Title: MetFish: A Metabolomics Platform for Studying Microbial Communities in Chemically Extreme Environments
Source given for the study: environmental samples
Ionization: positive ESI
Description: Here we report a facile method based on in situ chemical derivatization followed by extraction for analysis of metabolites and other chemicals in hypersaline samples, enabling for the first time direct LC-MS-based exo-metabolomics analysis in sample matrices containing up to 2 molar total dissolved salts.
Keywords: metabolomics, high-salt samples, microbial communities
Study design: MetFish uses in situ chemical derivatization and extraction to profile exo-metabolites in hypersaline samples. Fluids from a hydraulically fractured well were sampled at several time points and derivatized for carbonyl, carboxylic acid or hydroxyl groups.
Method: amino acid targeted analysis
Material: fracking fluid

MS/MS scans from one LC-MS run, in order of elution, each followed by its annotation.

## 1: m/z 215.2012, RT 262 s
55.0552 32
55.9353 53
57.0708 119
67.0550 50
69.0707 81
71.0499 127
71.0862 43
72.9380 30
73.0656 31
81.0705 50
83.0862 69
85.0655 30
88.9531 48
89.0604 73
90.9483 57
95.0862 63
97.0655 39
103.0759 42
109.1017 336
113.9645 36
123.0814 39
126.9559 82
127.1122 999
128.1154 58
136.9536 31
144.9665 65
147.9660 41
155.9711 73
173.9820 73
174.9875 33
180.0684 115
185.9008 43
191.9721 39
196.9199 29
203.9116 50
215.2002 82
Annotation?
Ion C13H27O2+, likely [M+H]+ of C13H26O2; structure open.
Fragment ions: 215.2002 = C13H27O2+ (precursor); 127.1122 = C8H15O+ (loss of C5H12O); 109.1017 = C8H13+ (loss of C5H14O2); 103.0759 = C5H11O2+ (loss of C8H16); 95.0862 = C7H11+ (loss of C6H16O2); 83.0862 = C6H11+ (loss of C7H16O2); 81.0705 = C6H9+ (loss of C7H18O2); 71.0862 = C5H11+ (loss of C8H16O2); 71.0499 = C4H7O+ (loss of C9H20O); 69.0707 = C5H9+ (loss of C8H18O2); 67.0550 = C5H7+ (loss of C8H20O2); 57.0708 = C4H9+ (loss of C9H18O2)

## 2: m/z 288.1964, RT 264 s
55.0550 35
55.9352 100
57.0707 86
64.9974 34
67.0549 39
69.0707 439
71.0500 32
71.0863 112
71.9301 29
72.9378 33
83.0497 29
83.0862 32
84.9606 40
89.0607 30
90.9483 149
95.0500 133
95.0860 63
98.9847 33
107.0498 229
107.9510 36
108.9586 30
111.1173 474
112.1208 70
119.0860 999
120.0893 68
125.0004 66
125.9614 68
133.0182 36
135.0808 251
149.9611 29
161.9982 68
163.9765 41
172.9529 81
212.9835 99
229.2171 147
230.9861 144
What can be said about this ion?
Ion C18H26NO2+, likely [M+NH4]+ of C18H22O2; structure open.
Fragment ions: 135.0808 = C9H11O+ (loss of C9H15NO); 119.0860 = C9H11+ (loss of C9H15NO2); 111.1173 = C8H15+ (loss of C10H11NO2); 107.0498 = C7H7O+ (loss of C11H19NO); 95.0860 = C7H11+ (loss of C11H15NO2); 95.0500 = C6H7O+ (loss of C12H19NO); 71.0863 = C5H11+; 69.0707 = C5H9+; 57.0707 = C4H9+

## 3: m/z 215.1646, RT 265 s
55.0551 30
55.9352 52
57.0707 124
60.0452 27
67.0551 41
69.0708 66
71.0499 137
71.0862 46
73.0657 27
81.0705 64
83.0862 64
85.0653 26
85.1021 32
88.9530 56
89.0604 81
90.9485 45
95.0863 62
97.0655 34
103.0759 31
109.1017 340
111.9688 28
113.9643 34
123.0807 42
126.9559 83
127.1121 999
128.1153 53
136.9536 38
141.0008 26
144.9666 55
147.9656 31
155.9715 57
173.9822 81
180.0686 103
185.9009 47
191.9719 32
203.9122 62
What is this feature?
Ion C12H23O3+, likely [M+H]+ of C12H22O3; structure open.
Fragment ions: 127.1121 = C8H15O+ (loss of C4H8O2); 109.1017 = C8H13+ (loss of C4H10O3); 95.0863 = C7H11+ (loss of C5H12O3); 83.0862 = C6H11+ (loss of C6H12O3); 81.0705 = C6H9+ (loss of C6H14O3); 71.0862 = C5H11+ (loss of C7H12O3); 71.0499 = C4H7O+ (loss of C8H16O2); 69.0708 = C5H9+ (loss of C7H14O3); 67.0551 = C5H7+ (loss of C7H16O3); 57.0707 = C4H9+ (loss of C8H14O3)

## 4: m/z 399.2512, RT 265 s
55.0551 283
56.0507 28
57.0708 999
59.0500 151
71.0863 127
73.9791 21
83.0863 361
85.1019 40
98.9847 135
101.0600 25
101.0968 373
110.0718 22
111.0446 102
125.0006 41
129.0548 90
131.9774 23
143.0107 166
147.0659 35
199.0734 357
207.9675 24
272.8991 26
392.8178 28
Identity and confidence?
Putatively Tri(butoxyethyl)phosphate (C18H39O7P, [M+H]+): CCCCOCCOP(=O)(OCCOCCCC)OCCOCCCC. Belongs to Organic acids and derivatives / Organic phosphoric acids and derivatives.
Fragment ions: 199.0734 = C6H16O5P+; 143.0107 = C2H8O5P+; 125.0006 = C2H6O4P+; 101.0968 = C6H13O+ from *CCOCCCC; 98.9847 = H4O4P+; 83.0863 = C6H11+; 59.0500 = C3H7O+; 57.0708 = C4H9+ from *CCCC; 55.0551 = C4H7+

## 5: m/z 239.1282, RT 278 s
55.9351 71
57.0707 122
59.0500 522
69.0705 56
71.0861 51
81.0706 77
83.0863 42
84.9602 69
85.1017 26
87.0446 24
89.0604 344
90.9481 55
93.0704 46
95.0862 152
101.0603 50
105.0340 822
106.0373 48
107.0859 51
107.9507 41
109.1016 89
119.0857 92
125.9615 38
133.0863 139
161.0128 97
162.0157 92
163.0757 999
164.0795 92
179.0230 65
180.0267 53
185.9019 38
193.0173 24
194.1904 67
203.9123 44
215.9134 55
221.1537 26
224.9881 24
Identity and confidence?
Ion C13H19O4+, likely [M+H]+ of C13H18O4; structure open.
Fragment ions: 163.0757 = C10H11O2+ (loss of C3H8O2); 133.0863 = C6H13O3+ (loss of C7H6O); 119.0857 = C9H11+ (loss of C4H8O4); 109.1016 = C8H13+ (loss of C5H6O4); 107.0859 = C8H11+ (loss of C5H8O4); 105.0340 = C7H5O+ (loss of C6H14O3); 101.0603 = C5H9O2+ (loss of C8H10O2); 95.0862 = C7H11+ (loss of C6H8O4); 93.0704 = C7H9+ (loss of C6H10O4); 89.0604 = C4H9O2+ (loss of C9H10O2); 83.0863 = C6H11+ (loss of C7H8O4); 81.0706 = C6H9+ (loss of C7H10O4); 71.0861 = C5H11+ (loss of C8H8O4); 69.0705 = C5H9+ (loss of C8H10O4); 59.0500 = C3H7O+ (loss of C10H12O3); 57.0707 = C4H9+ (loss of C9H10O4)
Possible structures for C13H18O4 [M+H]+ (probability): 2-[2-(2-methoxyethoxy)ethoxy]-1-phenylethanone, COCCOCCOCC(=O)c1ccccc1 14%; 1-(2-hydroxypropoxy)propan-2-yl benzoate, CC(O)COCC(C)OC(=O)c1ccccc1 9%; other 77%

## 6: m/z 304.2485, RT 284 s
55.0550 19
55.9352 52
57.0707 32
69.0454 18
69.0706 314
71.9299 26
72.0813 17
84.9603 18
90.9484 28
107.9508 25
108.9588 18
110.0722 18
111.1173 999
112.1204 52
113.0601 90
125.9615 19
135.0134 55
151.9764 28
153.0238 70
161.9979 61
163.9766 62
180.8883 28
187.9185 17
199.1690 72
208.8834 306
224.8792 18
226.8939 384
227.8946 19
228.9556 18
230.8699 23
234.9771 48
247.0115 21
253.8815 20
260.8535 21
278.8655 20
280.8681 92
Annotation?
Ion C16H34NO4+, likely [M+NH4]+ of C16H30O4; structure open.
Fragment ions: 113.0601 = C6H9O2+ (loss of C10H25NO2); 111.1173 = C8H15+ (loss of C8H19NO4); 69.0706 = C5H9+

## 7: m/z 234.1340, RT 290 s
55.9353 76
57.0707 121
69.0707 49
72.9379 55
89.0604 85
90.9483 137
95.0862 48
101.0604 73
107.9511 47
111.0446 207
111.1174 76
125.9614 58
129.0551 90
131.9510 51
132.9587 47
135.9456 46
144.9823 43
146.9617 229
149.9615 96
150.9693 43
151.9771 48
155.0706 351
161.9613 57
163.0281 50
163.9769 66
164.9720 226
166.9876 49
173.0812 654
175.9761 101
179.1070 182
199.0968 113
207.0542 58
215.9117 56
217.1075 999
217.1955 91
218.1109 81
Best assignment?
Ion formula C10H20NO5+; adduct and structure open.
Fragment ions: 217.1075 = C10H17O5+ (loss of NH3); 199.0968 = C10H15O4+ (loss of H2O + NH3); 173.0812 = C8H13O4+ (loss of C2H7NO); 155.0706 = C8H11O3+ (loss of C2H9NO2); 129.0551 = C6H9O3+ (loss of C4H11NO2); 111.1174 = C8H15+ (loss of C2H5NO5); 111.0446 = C6H7O2+ (loss of C4H13NO3); 101.0604 = C5H9O2+ (loss of C5H11NO3); 95.0862 = C7H11+ (loss of C3H9NO5); 89.0604 = C4H9O2+ (loss of C6H11NO3); 69.0707 = C5H9+ (loss of C5H11NO5); 57.0707 = C4H9+ (loss of C6H11NO5)

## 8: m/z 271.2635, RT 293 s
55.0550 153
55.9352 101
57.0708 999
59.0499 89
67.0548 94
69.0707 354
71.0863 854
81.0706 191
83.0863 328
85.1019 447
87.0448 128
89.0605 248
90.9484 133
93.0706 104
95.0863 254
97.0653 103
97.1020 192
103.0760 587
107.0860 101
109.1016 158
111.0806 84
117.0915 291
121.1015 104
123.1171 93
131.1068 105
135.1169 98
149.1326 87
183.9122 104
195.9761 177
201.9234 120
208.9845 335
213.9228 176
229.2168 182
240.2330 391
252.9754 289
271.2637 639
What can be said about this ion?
Ion C17H35O2+, likely [M+H]+ of C17H34O2; structure open. Likely class: Fatty Acyls.
Fragment ions: 271.2637 = C17H35O2+ (precursor); 229.2168 = C14H29O2+ (loss of C3H6); 149.1326 = C11H17+ (loss of C6H18O2); 135.1169 = C10H15+ (loss of C7H20O2); 131.1068 = C7H15O2+ (loss of C10H20); 123.1171 = C9H15+ (loss of C8H20O2); 121.1015 = C9H13+ (loss of C8H22O2); 117.0915 = C6H13O2+ (loss of C11H22); 111.0806 = C7H11O+ (loss of C10H24O); 109.1016 = C8H13+ (loss of C9H22O2); 107.0860 = C8H11+ (loss of C9H24O2); 103.0760 = C5H11O2+ (loss of C12H24); 97.1020 = C7H13+ (loss of C10H22O2); 97.0653 = C6H9O+ (loss of C11H26O); 95.0863 = C7H11+ (loss of C10H24O2); 93.0706 = C7H9+ (loss of C10H26O2); 87.0448 = C4H7O2+ (loss of C13H28); 85.1019 = C6H13+ (loss of C11H22O2); 83.0863 = C6H11+ (loss of C11H24O2); 81.0706 = C6H9+ (loss of C11H26O2); 71.0863 = C5H11+; 69.0707 = C5H9+; 67.0548 = C5H7+; 59.0499 = C3H7O+; 57.0708 = C4H9+; 55.0550 = C4H7+
Possible structures for C17H34O2 [M+H]+ (probability): Methyl hexadecanoate, CCCCCCCCCCCCCCCC(=O)OC 37%; other 63%

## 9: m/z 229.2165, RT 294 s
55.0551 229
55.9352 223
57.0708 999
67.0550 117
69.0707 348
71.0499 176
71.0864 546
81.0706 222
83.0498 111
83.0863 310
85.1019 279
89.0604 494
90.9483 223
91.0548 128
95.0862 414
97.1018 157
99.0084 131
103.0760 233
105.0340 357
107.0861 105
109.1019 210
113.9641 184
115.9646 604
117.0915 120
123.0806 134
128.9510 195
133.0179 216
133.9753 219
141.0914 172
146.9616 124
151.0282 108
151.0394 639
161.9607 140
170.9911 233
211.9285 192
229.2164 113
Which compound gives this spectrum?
Ion C14H29O2+, likely [M+H]+ of C14H28O2; structure open.
Fragment ions: 229.2164 = C14H29O2+ (precursor); 117.0915 = C6H13O2+ (loss of C8H16); 109.1019 = C8H13+ (loss of C6H16O2); 107.0861 = C8H11+ (loss of C6H18O2); 103.0760 = C5H11O2+ (loss of C9H18); 97.1018 = C7H13+ (loss of C7H16O2); 95.0862 = C7H11+ (loss of C7H18O2); 85.1019 = C6H13+ (loss of C8H16O2); 83.0863 = C6H11+ (loss of C8H18O2); 83.0498 = C5H7O+ (loss of C9H22O); 81.0706 = C6H9+ (loss of C8H20O2); 71.0864 = C5H11+ (loss of C9H18O2); 71.0499 = C4H7O+ (loss of C10H22O); 69.0707 = C5H9+ (loss of C9H20O2); 67.0550 = C5H7+ (loss of C9H22O2); 57.0708 = C4H9+ (loss of C10H20O2); 55.0551 = C4H7+ (loss of C10H22O2)

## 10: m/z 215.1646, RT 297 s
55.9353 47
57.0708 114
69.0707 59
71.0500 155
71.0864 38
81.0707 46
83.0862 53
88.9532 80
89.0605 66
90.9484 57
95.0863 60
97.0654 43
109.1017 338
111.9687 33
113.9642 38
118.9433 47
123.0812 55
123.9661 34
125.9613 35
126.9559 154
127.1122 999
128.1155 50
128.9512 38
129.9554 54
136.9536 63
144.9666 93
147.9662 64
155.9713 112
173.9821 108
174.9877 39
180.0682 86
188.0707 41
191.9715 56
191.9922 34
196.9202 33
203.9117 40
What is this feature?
Ion C12H23O3+, likely [M+H]+ of C12H22O3; structure open.
Fragment ions: 127.1122 = C8H15O+ (loss of C4H8O2); 109.1017 = C8H13+ (loss of C4H10O3); 97.0654 = C6H9O+ (loss of C6H14O2); 95.0863 = C7H11+ (loss of C5H12O3); 83.0862 = C6H11+ (loss of C6H12O3); 81.0707 = C6H9+ (loss of C6H14O3); 71.0500 = C4H7O+ (loss of C8H16O2); 69.0707 = C5H9+ (loss of C7H14O3); 57.0708 = C4H9+ (loss of C8H14O3)

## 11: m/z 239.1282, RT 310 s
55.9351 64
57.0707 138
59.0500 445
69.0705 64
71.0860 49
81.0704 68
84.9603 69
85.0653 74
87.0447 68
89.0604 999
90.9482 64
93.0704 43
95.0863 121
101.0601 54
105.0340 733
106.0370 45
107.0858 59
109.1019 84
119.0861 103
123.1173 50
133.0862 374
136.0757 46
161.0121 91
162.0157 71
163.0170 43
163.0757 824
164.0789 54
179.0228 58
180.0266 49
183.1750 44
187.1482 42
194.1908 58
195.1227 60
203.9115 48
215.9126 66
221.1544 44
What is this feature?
Ion C13H19O4+, likely [M+H]+ of C13H18O4; structure open. Likely class: Benzene and substituted derivatives.
Fragment ions: 163.0757 = C10H11O2+ (loss of C3H8O2); 133.0862 = C6H13O3+ (loss of C7H6O); 123.1173 = C9H15+ (loss of C4H4O4); 119.0861 = C9H11+ (loss of C4H8O4); 109.1019 = C8H13+ (loss of C5H6O4); 107.0858 = C8H11+ (loss of C5H8O4); 105.0340 = C7H5O+ (loss of C6H14O3); 101.0601 = C5H9O2+ (loss of C8H10O2); 95.0863 = C7H11+ (loss of C6H8O4); 93.0704 = C7H9+ (loss of C6H10O4); 89.0604 = C4H9O2+ (loss of C9H10O2); 87.0447 = C4H7O2+ (loss of C9H12O2); 85.0653 = C5H9O+ (loss of C8H10O3); 81.0704 = C6H9+ (loss of C7H10O4); 71.0860 = C5H11+ (loss of C8H8O4); 69.0705 = C5H9+ (loss of C8H10O4); 59.0500 = C3H7O+ (loss of C10H12O3); 57.0707 = C4H9+ (loss of C9H10O4)

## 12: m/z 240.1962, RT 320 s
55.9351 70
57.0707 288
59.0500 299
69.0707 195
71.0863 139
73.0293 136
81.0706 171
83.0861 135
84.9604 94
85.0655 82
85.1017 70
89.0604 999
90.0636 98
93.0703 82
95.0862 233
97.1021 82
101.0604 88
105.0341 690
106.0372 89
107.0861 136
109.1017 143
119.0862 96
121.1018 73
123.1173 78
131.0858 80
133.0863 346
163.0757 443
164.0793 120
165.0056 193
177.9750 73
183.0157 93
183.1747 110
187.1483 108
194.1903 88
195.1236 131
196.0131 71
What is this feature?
Ion C14H26NO2+, likely [M+NH4]+ of C14H22O2; structure open.
Fragment ions: 187.1483 = C14H19+ (loss of 2 H2O + NH3); 183.1747 = C12H23O+ (loss of C2H3NO); 131.0858 = C10H11+ (loss of C4H15NO2); 123.1173 = C9H15+ (loss of C5H11NO2); 121.1018 = C9H13+ (loss of C5H13NO2); 119.0862 = C9H11+ (loss of C5H15NO2); 109.1017 = C8H13+ (loss of C6H13NO2); 107.0861 = C8H11+ (loss of C6H15NO2); 105.0341 = C7H5O+ (loss of C7H21NO); 101.0604 = C5H9O2+ (loss of C9H17N); 97.1021 = C7H13+ (loss of C7H13NO2); 95.0862 = C7H11+ (loss of C7H15NO2); 93.0703 = C7H9+ (loss of C7H17NO2); 85.1017 = C6H13+ (loss of C8H13NO2); 85.0655 = C5H9O+ (loss of C9H17NO); 83.0861 = C6H11+ (loss of C8H15NO2); 81.0706 = C6H9+ (loss of C8H17NO2); 73.0293 = C3H5O2+ (loss of C11H21N); 71.0863 = C5H11+ (loss of C9H15NO2); 69.0707 = C5H9+ (loss of C9H17NO2); 59.0500 = C3H7O+ (loss of C11H19NO); 57.0707 = C4H9+ (loss of C10H17NO2)
